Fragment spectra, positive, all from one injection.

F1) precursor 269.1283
81.069 41 C6H9+
121.101 41 C9H13+
167.072 59
183.068 42
184.112 31
195.067 60
196.112 48 C14H14N+ (loss of C2H3NO2)
209.083 74
212.107 281 C14H14NO+ (loss of C2H3NO)
224.107 686 C15H14NO+ (loss of CH3NO)
240.102 107 C15H14NO2+ (loss of CH3N)
251.118 393 C16H15N2O+ (loss of H2O)
252.102 999 C16H14NO2+ (loss of NH3)
269.129 316 C16H17N2O2+ (precursor)
Assignment: Ion C16H17N2O2+, likely [M+H]+ of C16H16N2O2; structure open. Collision energy 27.5.

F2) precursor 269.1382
67.055 99 C5H7+
79.055 127 C6H7+
81.071 155 C6H9+
91.055 147 C7H7+
105.070 186 C8H9+
107.049 661 C7H7O+
135.080 179 C9H11O+
137.060 97 C8H9O2+
147.044 99 C9H7O2+
163.075 395 C10H11O2+
165.055 106 C9H9O3+
167.071 192 C9H11O3+
180.078 920 C10H12O3+•
195.102 999 C11H15O3+ (loss of C3H6O2)
Assignment: Ion C14H21O5+, likely [M+H]+ of C14H20O5; structure open. Collision energy 27.5.

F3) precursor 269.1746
55.055 205 C4H7+
57.034 330 C3H5O+
67.055 720 C5H7+
69.071 291 C5H9+
79.055 404 C6H7+
81.071 999 C6H9+
91.055 347 C7H7+
93.070 600 C7H9+
95.086 320 C7H11+
107.086 410 C8H11+
121.101 234 C9H13+
149.132 477 C11H17+
159.117 202 C12H15+
269.174 346 C15H25O4+ (precursor)
Assignment: The ion is C15H25O4+. Collision energy 27.5.

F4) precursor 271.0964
68.998 134 C3HO2+
91.055 176 C7H7+
119.049 135
153.070 386 C12H9+
155.086 209 C12H11+
165.070 920 C13H9+
168.057 159 C12H8O+•
181.065 266 C13H9O+ (loss of C3H6O3)
183.080 477 C13H11O+ (loss of C3H4O3)
193.063 138
197.060 138 C13H9O2+ (loss of C3H6O2)
211.075 515 C14H11O2+ (loss of C2H4O2)
221.060 157 C15H9O2+ (loss of CH6O2)
271.096 999 C16H15O4+ (precursor)
Assignment: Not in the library, but it fragments like 4-methoxydalbergione (C=CC(C1=CC(=O)C(OC)=CC1=O)c1ccccc1) offset by +15.9949 = +O. That gives C16H14O4 ([M+H]+). The link is tentative. Collision energy 27.5.

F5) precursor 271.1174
68.998 116 C3HO2+
73.029 316 C3H5O2+
110.036 57
111.044 57 C6H7O2+
125.060 368 C7H9O2+
151.039 999 C8H7O3+
173.060 90 C11H9O2+ (loss of C2H10O4)
179.070 196 C10H11O3+ (loss of C3H8O3)
197.060 62
197.081 175 C10H13O4+ (loss of C3H6O2)
201.054 93 C12H9O3+ (loss of CH10O3)
203.070 49 C12H11O3+ (loss of CH8O3)
229.050 107
271.118 185 C13H19O6+ (precursor)
Assignment: Ion C13H19O6+, likely [M+H]+ of C13H18O6; structure open. Collision energy 27.5.
Candidates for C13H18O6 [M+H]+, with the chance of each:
- COc1cc(C(=O)CCOCC(O)CO)ccc1O (in silico), p=18%
- none of these, p=82%

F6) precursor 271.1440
108.081 79 C7H10N+
167.034 98
183.104 99 C13H13N+•
197.083 79 C13H11NO+•
198.128 83 C14H16N+ (loss of C2H3NO2)
211.099 109 C14H13NO+•
213.102 115 C13H13N2O+ (loss of C3H6O)
226.123 260 C15H16NO+ (loss of CH3NO)
227.118 236 C14H15N2O+ (loss of C2H4O)
228.126 243 C14H16N2O+•
243.149 242 C15H19N2O+ (loss of CO)
255.113 380 C15H15N2O2+ (loss of CH4)
256.120 452 C15H16N2O2+•
271.144 999 C16H19N2O2+ (precursor)
Assignment: Ion C16H19N2O2+, likely [M+H]+ of C16H18N2O2; structure open. Collision energy 27.5.

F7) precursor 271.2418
81.071 218 C6H9+
95.086 296 C7H11+
105.070 153 C8H9+
107.086 211 C8H11+
109.102 183 C8H13+
119.086 262 C9H11+
121.101 225 C9H13+
133.101 172 C10H13+
145.101 215 C11H13+
159.117 252 C12H15+
173.133 153 C13H17+ (loss of C7H14)
201.164 207 C15H21+ (loss of C5H10)
215.180 157 C16H23+ (loss of C4H8)
271.242 999 C20H31+ (precursor)
Assignment: The ion is C20H31+. Collision energy 27.5.

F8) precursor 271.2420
81.071 175 C6H9+
93.070 120 C7H9+
95.086 252 C7H11+
105.070 115 C8H9+
107.086 181 C8H11+
109.102 160 C8H13+
119.086 189 C9H11+
121.101 194 C9H13+
133.101 128 C10H13+
145.101 117 C11H13+
159.117 120 C12H15+
175.148 121 C13H19+ (loss of C7H12)
201.164 123 C15H21+ (loss of C5H10)
271.242 999 C20H31+ (precursor)
Assignment: The ion is C20H31+. Collision energy 27.5.

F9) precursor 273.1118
91.055 999 C7H7+
150.031 50
165.055 613 C9H9O3+
168.038 67
169.038 112
255.102 178 C16H15O3+ (loss of H2O)
Assignment: The ion is C16H17O4+. Collision energy 27.5.

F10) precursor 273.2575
67.055 349 C5H7+
69.071 542 C5H9+
81.071 802 C6H9+
93.071 487 C7H9+
95.086 823 C7H11+
105.070 380 C8H9+
107.086 639 C8H11+
109.102 740 C8H13+
121.101 589 C9H13+
123.117 483 C9H15+
135.117 380 C10H15+
149.133 514 C11H17+
161.133 319 C12H17+
273.258 999 C20H33+ (precursor)
Assignment: The ion is C20H33+. Collision energy 27.5.

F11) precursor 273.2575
55.055 115 C4H7+
69.071 379 C5H9+
81.071 304 C6H9+
93.070 250 C7H9+
95.086 295 C7H11+
107.086 394 C8H11+
109.101 269 C8H13+
121.101 261 C9H13+
149.132 423 C11H17+
163.148 999 C12H19+
191.179 161 C14H23+ (loss of C6H10)
203.179 117 C15H23+ (loss of C5H10)
217.195 133 C16H25+ (loss of C4H8)
273.258 562 C20H33+ (precursor)
Assignment: The ion is C20H33+. Collision energy 27.5.

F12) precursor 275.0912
115.054 297 C9H7+
141.070 588 C11H9+
169.065 559 C12H9O+
186.068 233 C12H10O2+•
189.055 271 C11H9O3+ (loss of C4H6O2)
197.060 455 C13H9O2+ (loss of C2H6O3)
215.070 471 C13H11O3+ (loss of C2H4O2)
229.085 365 C14H13O3+ (loss of CH2O2)
231.065 248 C13H11O4+ (loss of C2H4O)
243.065 337 C14H11O4+ (loss of CH4O)
247.097 273 C14H15O4+ (loss of CO)
257.080 309 C15H13O4+ (loss of H2O)
260.068 522 C14H12O5+•
275.091 999 C15H15O5+ (precursor)
Assignment: Ion C15H15O5+; neutral C15H14O5, RDBE 9; structure open. Collision energy 27.5.

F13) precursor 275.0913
81.034 24
93.071 26
95.086 32
107.049 999 C7H7O+ hydroxybenzyl
107.086 25
119.086 22
121.101 28
131.049 22
169.050 108 C8H9O4+
257.226 21
275.092 21 C15H15O5+ (precursor)
Assignment: [M+H]+ of C15H14O5: phloretin, O=C(CCc1ccc(O)cc1)c1c(O)cc(O)cc1O. Collision energy 27.5.
Candidates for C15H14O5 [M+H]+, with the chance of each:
- phloretin, O=C(CCc1ccc(O)cc1)c1c(O)cc(O)cc1O, p=91%
- none of these, p=9%

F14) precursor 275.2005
55.055 165 C4H7+
67.055 217 C5H7+
79.055 262 C6H7+
81.071 278 C6H9+
91.055 410 C7H7+
93.070 230 C7H9+
95.086 165 C7H11+
105.070 535 C8H9+
107.086 182 C8H11+
119.086 374 C9H11+
131.086 170 C10H11+
133.101 377 C10H13+
147.117 203 C11H15+
275.201 999 C18H27O2+ (precursor)
Assignment: The ion is C18H27O2+. Likely class: Fatty Acyls. Collision energy 27.5.

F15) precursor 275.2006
55.055 307 C4H7+
67.055 384 C5H7+
79.055 477 C6H7+
81.071 287 C6H9+
91.055 362 C7H7+
93.070 296 C7H9+
105.070 569 C8H9+
107.050 247 C7H7O+
107.086 350 C8H11+
119.086 356 C9H11+
133.101 341 C10H13+
147.117 240 C11H15+
149.096 515 C10H13O+
275.201 999 C18H27O2+ (precursor)
Assignment: The ion is C18H27O2+. Collision energy 27.5.

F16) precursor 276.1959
79.055 189 C6H7+
81.071 599 C6H9+
84.081 236 C5H10N+
93.070 218 C7H9+
105.070 299 C8H9+
107.086 209 C8H11+
109.065 151 C7H9O+
119.086 141 C9H11+
133.101 820 C10H13+
165.127 253 C11H17O+
166.086 169 C9H12NO2+
193.122 154 C12H17O2+ (loss of C5H9N)
258.186 176 C17H24NO+ (loss of H2O)
276.196 999 C17H26NO2+ (precursor)
Assignment: The ion is C17H26NO2+. Collision energy 27.5.

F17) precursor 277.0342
103.055 29
131.049 25 C9H7O+
147.044 36 C9H7O2+
157.029 47
175.039 56 C10H7O3+
185.023 44
187.039 103 C11H7O3+ (loss of C2H2O4)
203.034 93 C11H7O4+ (loss of C2H2O3)
213.018 81
215.034 72 C12H7O4+ (loss of CH2O3)
231.029 351 C12H7O5+ (loss of CH2O2)
241.013 60
259.024 475 C13H7O6+ (loss of H2O)
277.034 999 C13H9O7+ (precursor)
Assignment: Ion C13H9O7+, likely [M+H]+ of C13H8O7; structure open. Collision energy 27.5.
Candidates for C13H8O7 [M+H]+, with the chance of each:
- urolithin M5, O=c1oc2c(O)c(O)ccc2c2c(O)c(O)c(O)cc12, p=9%
- O=C(O)c1cc(O)c2c3c(c(O)cc(O)c13)COC2=O (in silico), p=4%
- none of these, p=87%

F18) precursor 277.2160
55.055 184 C4H7+
67.055 368 C5H7+
69.071 158 C5H9+
79.055 800 C6H7+
81.071 417 C6H9+
91.055 252 C7H7+
93.070 999 C7H9+
95.086 274 C7H11+
105.070 166 C8H9+
107.086 459 C8H11+
121.101 515 C9H13+
135.117 500 C10H15+
149.132 178 C11H17+
277.216 654 C18H29O2+ (precursor)
Assignment: The ion is C18H29O2+. Collision energy 27.5.

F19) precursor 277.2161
55.055 170 C4H7+
67.055 341 C5H7+
79.055 775 C6H7+
81.071 360 C6H9+
91.055 294 C7H7+
93.070 999 C7H9+
95.086 257 C7H11+
105.070 141 C8H9+
107.086 519 C8H11+
109.102 137 C8H13+
121.101 367 C9H13+
135.117 540 C10H15+
149.133 234 C11H17+
277.216 640 C18H29O2+ (precursor)
Assignment: The ion is C18H29O2+. Collision energy 27.5.

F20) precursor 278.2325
56.050 42 C3H6N+
57.071 41 C4H9+
58.066 68 C3H8N+
60.045 19 C2H6NO+
71.086 22 C5H11+
74.061 43 C3H8NO+
86.061 41 C4H8NO+
88.076 329 C4H10NO+
104.071 41 C4H10NO2+
132.102 91 C6H14NO2+
166.108 26 C6H16NO4+
186.185 379 C11H24NO+ (loss of C3H8O3)
230.211 141 C13H28NO2+ (loss of CH4O2)
278.233 999 C14H32NO4+ (precursor)
Assignment: Ion C14H32NO4+, likely [M+H]+ of C14H31NO4; structure open. Likely class: Organonitrogen compounds. Collision energy 27.5.
Candidates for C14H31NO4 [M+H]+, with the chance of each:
- CCCCCCCC[N+]([O-])(CCO)CCOCCO (in silico), p=18%
- 3-[2,3-dihydroxypropyl(octyl)amino]propane-1,2-diol, CCCCCCCCN(CC(O)CO)CC(O)CO, p=4%
- none of these, p=78%

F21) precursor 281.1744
55.055 327 C4H7+
57.034 296 C3H5O+
67.055 863 C5H7+
79.055 999 C6H7+
81.071 622 C6H9+
83.050 283 C5H7O+
91.055 633 C7H7+
93.070 774 C7H9+
95.086 393 C7H11+
105.070 515 C8H9+
119.086 317 C9H11+
147.117 371 C11H15+
171.117 311 C13H15+
281.174 353 C16H25O4+ (precursor)
Assignment: The ion is C16H25O4+. Collision energy 27.5.

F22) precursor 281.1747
55.055 346 C4H7+
57.034 293 C3H5O+
67.055 842 C5H7+
79.055 999 C6H7+
81.071 695 C6H9+
83.050 383 C5H7O+
91.055 712 C7H7+
93.070 765 C7H9+
95.086 435 C7H11+
105.070 480 C8H9+
119.086 346 C9H11+
147.117 412 C11H15+
171.117 346 C13H15+
281.174 343 C16H25O4+ (precursor)
Assignment: The ion is C16H25O4+. Collision energy 27.5.

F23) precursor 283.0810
65.039 29
81.034 20
95.050 25
111.044 23
121.029 999 C7H5O2+
139.039 21
Assignment: The ion is C13H15O7+. Collision energy 27.5.

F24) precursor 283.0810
65.039 29
81.034 20
95.050 25
111.044 23
121.029 999 C7H5O2+
139.039 21
Assignment: The ion is C13H15O7+. Collision energy 27.5.

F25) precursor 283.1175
85.029 22
91.055 246 C7H7+
95.050 29
118.041 21
119.049 332 C8H7O+
121.029 134 C7H5O2+
147.044 264 C9H7O2+
149.023 27
157.040 35
175.039 457
179.071 36
192.042 79
207.065 999 C11H11O4+ (loss of C3H8O2)
225.075 39
Assignment: Ion C14H19O6+, likely [M+H]+ of C14H18O6; structure open. Likely class: Cinnamic acids and derivatives. Collision energy 27.5.
Candidates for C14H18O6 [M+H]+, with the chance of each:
- COc1cc(C=CC(=O)OCCCO)cc(OC)c1O (in silico), p=18%
- none of these, p=82%

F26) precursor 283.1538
67.055 88 C5H7+
69.034 99 C4H5O+
69.071 999 C5H9+
81.071 238 C6H9+
85.029 52 C4H5O2+
95.050 58 C6H7O+
95.086 58 C7H11+
97.029 365 C5H5O2+
107.086 50 C8H11+
109.102 99 C8H13+
121.101 58 C9H13+
123.117 309 C9H15+
151.112 521 C10H15O+
283.153 119 C15H23O5+ (precursor)
Assignment: The ion is C15H23O5+. Collision energy 27.5.

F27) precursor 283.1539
55.019 45 C3H3O+
67.055 75 C5H7+
69.034 230 C4H5O+
69.071 999 C5H9+
81.071 225 C6H9+
85.029 84 C4H5O2+
95.086 56 C7H11+
97.029 152 C5H5O2+
109.102 56 C8H13+
115.039 77 C5H7O3+
121.029 218 C7H5O2+
123.117 314 C9H15+
151.112 455 C10H15O+
283.154 44 C15H23O5+ (precursor)
Assignment: The ion is C15H23O5+. Collision energy 27.5.

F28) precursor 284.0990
110.035 22
135.030 37
152.057 999 C5H6N5O+
153.041 83 C5H5N4O2+
261.030 45
Assignment: Ion C10H14N5O5+, likely [M+H]+ of C10H13N5O5; structure open. Collision energy 27.5.
Candidates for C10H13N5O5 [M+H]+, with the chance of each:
- Guanosine, Nc1nc2c(ncn2C2OC(CO)C(O)C2O)c(=O)[nH]1, p=43%
- none of these, p=57%

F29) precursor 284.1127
67.055 158 C5H7+
70.066 715 C4H8N+
81.034 137 C5H5O+
97.029 219 C5H5O2+
109.029 171 C6H5O2+
112.076 471 C6H10NO+
121.028 137 C7H5O2+
122.032 133
140.070 273 C7H10NO2+
150.091 180 C9H12NO+
152.071 224 C8H10NO2+
178.086 600 C10H12NO2+
206.081 999 C11H12NO3+ (loss of C2H6O3)
218.081 381 C12H12NO3+ (loss of CH6O3)
Assignment: The ion is C13H18NO6+. Collision energy 27.5.

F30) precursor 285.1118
95.050 31 C6H7O+
103.055 72 C8H7+
125.060 22 C7H9O2+
131.049 87 C9H7O+
138.031 55
166.026 56
181.049 999 C9H9O4+
184.037 36
285.112 233 C17H17O4+ (precursor)
Assignment: C17H16O4, seen as [M+H]+. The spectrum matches Flavokawain b, COc1cc(O)c(C(=O)C=Cc2ccccc2)c(OC)c1 (MSI level 2). Collision energy 27.5.

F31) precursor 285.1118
103.055 52 C8H7+
131.049 94 C9H7O+
138.031 30
166.026 33
181.049 999 C9H9O4+
184.036 24
285.112 485 C17H17O4+ (precursor)
Assignment: [M+H]+ of Flavokawain b (C17H16O4); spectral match. COc1cc(O)c(C(=O)C=Cc2ccccc2)c(OC)c1 Could also be Alpinetin Methyl Ether (COc1cc(OC)c2c(c1)OC(c1ccccc1)CC2=O). Collision energy 27.5.

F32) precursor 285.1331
91.055 218 C7H7+
105.070 225 C8H9+
119.049 254 C8H7O+
133.065 164 C9H9O+
149.060 206 C9H9O2+
151.075 152 C9H11O2+
153.055 999 C8H9O3+
161.060 467
167.070 172 C9H11O3+
168.078 883 C9H12O3+•
181.050 321 C9H9O4+
193.086 350 C11H13O3+ (loss of C3H8O3)
196.073 729 C10H12O4+•
211.096 505 C11H15O4+ (loss of C3H6O2)
Assignment: Ion C14H21O6+, likely [M+H]+ of C14H20O6; structure open. Collision energy 27.5.

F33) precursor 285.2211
91.055 24
105.070 41 C8H9+
119.086 48 C9H11+
133.101 45 C10H13+
145.101 55 C11H13+
147.117 999 C11H15+
159.117 22
171.118 20
173.133 20
181.049 81
185.132 20
197.133 25
237.164 22
285.221 157 C20H29O+ (precursor)
Assignment: The ion is C20H29O+. Collision energy 27.5.

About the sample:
Source given for the study: Carya illinoinensis
Instrument: Q Exactive
Project: Reference metabolome of Carya illinoinensis, several tissues, redundant spectra removed
